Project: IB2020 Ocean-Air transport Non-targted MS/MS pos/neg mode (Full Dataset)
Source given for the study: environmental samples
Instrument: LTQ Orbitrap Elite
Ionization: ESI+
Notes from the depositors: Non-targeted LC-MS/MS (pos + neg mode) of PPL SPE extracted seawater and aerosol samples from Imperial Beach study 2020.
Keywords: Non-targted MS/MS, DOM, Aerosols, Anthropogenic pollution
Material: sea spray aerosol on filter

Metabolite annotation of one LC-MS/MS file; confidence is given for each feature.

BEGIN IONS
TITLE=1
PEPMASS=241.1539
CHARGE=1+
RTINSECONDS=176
79.0538 32 C6H7+ (loss of C6H14N2O3)
96.0803 39 C6H10N+ (loss of C6H11NO3)
97.0644 42 C6H9O+ (loss of C6H12N2O2)
100.0753 15
100.1116 87 C6H14N+ (loss of C6H7NO3)
111.0436 17
114.0909 79 C6H12NO+ (loss of C6H9NO2)
117.1382 18
125.0229 24
127.1226 172 C7H15N2+ (loss of C5H6O3)
128.0701 172 C6H10NO2+ (loss of C6H11NO)
140.0703 14
143.1169 15
155.1173 16
195.1490 20
196.1326 43 C11H18NO2+ (loss of CH3NO)
197.1644 16
213.1590 21
223.1438 108 C12H19N2O2+ (loss of H2O)
224.1275 638 C12H18NO3+ (loss of NH3)
241.1541 999 precursor
END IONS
Composition C12H21N2O3+; not identified further. Estimated probability 0.99.

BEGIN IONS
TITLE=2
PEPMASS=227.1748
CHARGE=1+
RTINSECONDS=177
100.1115 789 C6H14N+ (loss of C6H9NO2)
117.1380 23
209.1640 435 C12H21N2O+ (loss of H2O)
227.1745 999 precursor
END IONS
Composition C12H23N2O2+; not identified further. Estimated probability 1.00.

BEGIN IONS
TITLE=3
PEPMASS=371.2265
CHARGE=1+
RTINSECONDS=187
87.0436 38
89.0592 999 C4H9O2+
107.0698 76 C4H11O3+
130.0859 24
133.0854 889 C6H13O3+
134.0888 26
149.1166 22
151.0959 21
177.1116 145 C8H17O4+ (loss of C8H18O5)
227.1749 29
END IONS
Composition C16H35O9+; not identified further. Estimated probability 0.99.

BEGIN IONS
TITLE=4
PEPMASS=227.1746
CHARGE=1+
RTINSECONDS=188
100.1114 732 C6H14N+ (loss of C6H9NO2)
117.1380 20
209.1640 430 C12H21N2O+ (loss of H2O)
227.1745 999 precursor
END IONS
Composition C12H23N2O2+; not identified further. Estimated probability 1.00.

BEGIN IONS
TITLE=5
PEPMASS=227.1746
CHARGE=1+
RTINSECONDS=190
100.1116 721 C6H14N+ (loss of C6H9NO2)
117.1382 19
209.1643 423 C12H21N2O+ (loss of H2O)
227.1748 999 precursor
END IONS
Composition C12H23N2O2+; not identified further. Estimated probability 1.00.

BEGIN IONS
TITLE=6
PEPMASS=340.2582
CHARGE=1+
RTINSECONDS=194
96.0803 18
114.0909 23
209.1643 137 C12H21N2O+ (loss of C6H13NO2)
210.1674 16
226.1908 18
227.1748 129 C12H23N2O2+ (loss of C6H11NO)
322.2479 732 C18H32N3O2+ (loss of H2O)
323.2511 132
340.2582 999 precursor
END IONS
Composition C18H34N3O3+; not identified further. Estimated probability 1.00.

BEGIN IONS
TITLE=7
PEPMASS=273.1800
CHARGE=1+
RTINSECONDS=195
83.0850 102 C6H11+ (loss of C7H14N2O4)
128.1065 999 C7H14NO+ (loss of C6H11NO3)
129.1097 21
145.1330 118 C7H17N2O+ (loss of C6H8O3)
227.1747 88 C12H23N2O2+ (loss of CH2O2)
237.1590 40 C13H21N2O2+ (loss of 2 H2O)
245.1851 42 C12H25N2O3+ (loss of CO)
255.1694 920 C13H23N2O3+ (loss of H2O)
256.1731 40
273.1819 49 precursor
END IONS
Ion C13H25N2O4+, likely [M+H]+ of C13H24N2O4; structure open. Estimated probability 0.91.

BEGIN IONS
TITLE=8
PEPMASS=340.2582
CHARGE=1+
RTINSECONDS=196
114.0909 29
209.1642 155 C12H21N2O+ (loss of C6H13NO2)
226.1908 25
227.1747 160 C12H23N2O2+ (loss of C6H11NO)
322.2478 999 C18H32N3O2+ (loss of H2O)
323.2510 172
340.2581 854 precursor
END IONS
Composition C18H34N3O3+; not identified further. Estimated probability 1.00.

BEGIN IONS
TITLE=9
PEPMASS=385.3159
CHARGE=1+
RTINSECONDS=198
89.0593 39
103.0385 61 C4H7O3+
133.0855 32
209.1640 41 C12H21N2O+ (loss of C8H20N2O2)
227.1746 71 C12H23N2O2+ (loss of C8H18N2O)
269.1858 25
322.2477 576 C18H32N3O2+ (loss of C2H9NO)
340.2583 999 C18H34N3O3+ (loss of C2H7N)
385.3163 322 precursor
END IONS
Formula only (level 4): C20H40N4O3, [M+H]+.

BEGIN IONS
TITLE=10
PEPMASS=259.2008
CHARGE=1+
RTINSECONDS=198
100.1116 178 C6H14N+ (loss of C7H13NO3)
117.1382 32 C6H17N2+ (loss of C7H10O3)
129.0543 8 C6H9O3+ (loss of C7H18N2)
143.0699 6
161.0804 8
199.1437 5
209.1643 109 C12H21N2O+ (loss of CH6O2)
210.1484 31 C12H20NO2+ (loss of CH7NO)
227.1388 10
227.1748 102 C12H23N2O2+ (loss of CH4O)
242.1746 11 C13H24NO3+ (loss of NH3)
259.2008 999 precursor
END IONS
Ion C13H27N2O3+, likely [M+H]+ of C13H26N2O3; structure open. Class: Fatty Acyls. Estimated probability 0.97.
Possible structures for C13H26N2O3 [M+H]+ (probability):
- 7-(6-aminohexylamino)-7-oxoheptanoic acid, NCCCCCCNC(=O)CCCCCC(=O)O: 0.47
- methyl 6-(6-aminohexylamino)-6-oxohexanoate, COC(=O)CCCCC(=O)NCCCCCCN: 0.10
- other: 0.43

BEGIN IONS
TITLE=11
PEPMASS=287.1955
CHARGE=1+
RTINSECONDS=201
100.1115 96 C6H14N+ (loss of C8H13NO4)
114.0908 59 C6H12NO+ (loss of C8H15NO3)
142.1221 999 C8H16NO+ (loss of C6H11NO3)
143.1255 39
159.1486 116 C8H19N2O+ (loss of C6H8O3)
210.1482 174 C12H20NO2+ (loss of C2H7NO2)
228.1587 172 C12H22NO3+ (loss of C2H5NO)
269.1850 470 C14H25N2O3+ (loss of H2O)
270.1884 36
287.1953 59 precursor
END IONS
Ion C14H27N2O4+, likely [M+H]+ of C14H26N2O4; structure open. Class: Fatty Acyls. Estimated probability 0.95.
Possible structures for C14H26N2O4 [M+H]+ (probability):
- CC(=O)NCCCCCCNC(=O)CCCCC(=O)O (in silico): 0.17
- other: 0.83

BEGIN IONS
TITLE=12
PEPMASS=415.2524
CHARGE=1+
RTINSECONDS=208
87.0437 51 C4H7O2+
89.0592 999 C4H9O2+
90.0624 34
107.0698 72 C4H11O3+
131.0698 23 C6H11O3+
133.0854 795 C6H13O3+
134.0887 46
177.1116 120 C8H17O4+
END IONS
C18H38O10, [M+H]+: Nonaethylene glycol or an isomer (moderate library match). OCCOCCOCCOCCOCCOCCOCCOCCOCCO

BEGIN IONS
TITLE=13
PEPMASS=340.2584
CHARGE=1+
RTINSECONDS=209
100.1117 33 C6H14N+
196.1692 19
209.1644 33 C12H21N2O+ (loss of C6H13NO2)
210.1484 19
213.1957 191 C12H25N2O+ (loss of C6H9NO2)
214.1990 22
223.1437 18
227.1750 13
322.2481 620 C18H32N3O2+ (loss of H2O)
323.2514 113
340.2584 999 precursor
END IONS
Composition C18H34N3O3+; not identified further. Estimated probability 0.97.

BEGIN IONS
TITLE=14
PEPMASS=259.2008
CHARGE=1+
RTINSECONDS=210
100.1116 228 C6H14N+ (loss of C7H13NO3)
101.1148 10
117.1382 40 C6H17N2+ (loss of C7H10O3)
129.0542 9
143.0700 8
161.0806 9
209.1644 117 C12H21N2O+ (loss of CH6O2)
210.1484 33 C12H20NO2+ (loss of CH7NO)
210.1674 11
227.1749 111 C12H23N2O2+ (loss of CH4O)
228.1784 10
242.1747 12 C13H24NO3+ (loss of NH3)
259.2009 999 precursor
END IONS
Composition C13H27N2O3+; not identified further. Estimated probability 1.00.

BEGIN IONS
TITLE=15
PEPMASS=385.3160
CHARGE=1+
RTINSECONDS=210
100.1115 42 C6H14N+
142.1220 50 C8H16NO+
159.1483 12
209.1640 47 C12H21N2O+ (loss of C8H20N2O2)
210.1482 15
213.1954 21
227.1744 56 C12H23N2O2+ (loss of C8H18N2O)
228.1587 13
269.1849 70 C14H25N2O3+ (loss of C6H16N2)
322.2474 227 C18H32N3O2+ (loss of C2H9NO)
340.2580 580 C18H34N3O3+ (loss of C2H7N)
367.3053 39 C20H39N4O2+ (loss of H2O)
385.3156 999 precursor
END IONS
Best formula C20H40N4O3 as [M+H]+; not identified further.

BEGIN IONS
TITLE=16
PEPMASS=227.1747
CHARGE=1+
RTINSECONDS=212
100.1116 661 C6H14N+ (loss of C6H9NO2)
117.1381 19
209.1643 414 C12H21N2O+ (loss of H2O)
227.1748 999 precursor
END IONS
Composition C12H23N2O2+; not identified further. Estimated probability 1.00.

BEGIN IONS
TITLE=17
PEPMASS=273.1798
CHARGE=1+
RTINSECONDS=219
96.0802 235 C6H10N+ (loss of C7H15NO4)
100.0751 32
111.0435 29
114.0908 506 C6H12NO+ (loss of C7H13NO3)
128.0701 173 C6H10NO2+ (loss of C7H15NO2)
129.0905 292 C7H13O2+ (loss of C6H12N2O2)
146.1170 126 C7H16NO2+ (loss of C6H9NO2)
178.1220 35
180.1376 55 C11H18NO+ (loss of C2H7NO3)
206.1168 317 C12H16NO2+ (loss of CH9NO2)
213.1589 22
224.1273 999 C12H18NO3+ (loss of CH7NO)
225.1306 52
228.1585 155 C12H22NO3+ (loss of CH3NO)
241.1530 24
242.1379 42 C12H20NO4+ (loss of CH5N)
256.1534 860 C13H22NO4+ (loss of NH3)
257.1566 48
273.1812 90 precursor
END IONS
Ion C13H25N2O4+, likely [M+H]+ of C13H24N2O4; structure open. Estimated probability 0.96.
Possible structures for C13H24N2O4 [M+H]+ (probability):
- COC(=O)CCCCCNC(=O)CCCCC(N)=O (in silico): 0.19
- other: 0.81

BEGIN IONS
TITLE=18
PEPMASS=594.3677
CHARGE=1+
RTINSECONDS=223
87.0434 75 C4H7O2+
89.0591 641 C4H9O2+
99.0433 23
101.0590 100 C5H9O2+
107.0695 49 C4H11O3+
131.0697 33
133.0852 999 C6H13O3+
145.0853 138 C7H13O3+
151.0960 29
177.1113 222 C8H17O4+
189.1114 38
195.1216 31
221.1372 22
239.1479 32
END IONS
Ion C25H56NO14+, likely [M+NH4]+ of C25H52O14; structure open. Class: Glycerolipids. Estimated probability 0.97.
Possible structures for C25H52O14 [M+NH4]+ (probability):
- OCCOCCOCCOCCOCCOCCOCC(O)COCCOCCOCCOCCOCCO (in silico): 0.07
- OCCOCCOCCOCCOCCOCCOCCOCCOCCOCCOCCOCC(O)CO (in silico): 0.05
- COC(O)COCCOCCOCCOCCOCCOCCOCCOCCOCCOCCOCCO: 0.04
- OCCOCCOCCOCCOCCOCCOCCOCC(O)COCCOCCOCCOCCO (in silico): 0.03
- other: 0.81

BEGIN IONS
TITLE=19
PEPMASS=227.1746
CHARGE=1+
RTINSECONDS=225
100.1115 672 C6H14N+ (loss of C6H9NO2)
117.1382 18
159.1486 23
209.1640 415 C12H21N2O+ (loss of H2O)
227.1746 999 precursor
END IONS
Composition C12H23N2O2+; not identified further. Estimated probability 1.00.

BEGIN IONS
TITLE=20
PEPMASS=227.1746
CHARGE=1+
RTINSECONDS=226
83.0851 15
100.1116 665 C6H14N+ (loss of C6H9NO2)
117.1382 18
159.1488 14
209.1644 414 C12H21N2O+ (loss of H2O)
227.1749 999 precursor
END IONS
Composition C12H23N2O2+; not identified further. Estimated probability 1.00.
